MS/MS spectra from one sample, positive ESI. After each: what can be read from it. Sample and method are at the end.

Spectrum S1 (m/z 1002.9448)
95.086 (32, C7H11+), 97.101 (22, C7H13+), 109.101 (28, C8H13+), 121.101 (19, C9H13+), 604.538 (25), 618.555 (19), 690.649 (33), 703.660 (38, C46H87O4+), 704.663 (100), 730.678 (19)
-> Level 3: TG 61:2 | C64H120O6 | [M+NH4]+. It comes off at 73.5 min.

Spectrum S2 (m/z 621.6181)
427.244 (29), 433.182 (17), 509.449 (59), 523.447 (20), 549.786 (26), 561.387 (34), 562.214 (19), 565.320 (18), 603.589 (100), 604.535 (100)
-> Not annotated. It comes off at 73.9 min.

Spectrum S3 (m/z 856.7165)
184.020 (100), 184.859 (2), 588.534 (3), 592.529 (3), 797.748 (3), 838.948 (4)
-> Not annotated. It comes off at 83.3 min.

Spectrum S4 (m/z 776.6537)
184.072 (100, C9H12O4+•), 185.089 (10), 186.074 (7), 518.454 (5), 591.534 (17), 635.728 (5), 642.517 (5), 717.365 (7), 733.697 (12), 758.695 (25)
-> ether phosphatidylcholine; PC O-36:0; C44H90NO7P; [M+H]+. It comes off at 88.3 min.

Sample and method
Organism: Homo sapiens
Acquired on: LTQ Orbitrap Velos
Preparation in this study: MPLEx chloroform/methanol extraction of cell monolayers; lipid (organic) phase analysed by LC-MS/MS on an LTQ Orbitrap Velos, positive mode, C18 (HSST3) column.
Time: 7 h
Extract: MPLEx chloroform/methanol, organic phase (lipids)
Strain: Calu-3
Material: cultured lung cells, lipid extract
Method: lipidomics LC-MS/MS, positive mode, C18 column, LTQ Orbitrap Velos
Treatment: mock infection
Dataset: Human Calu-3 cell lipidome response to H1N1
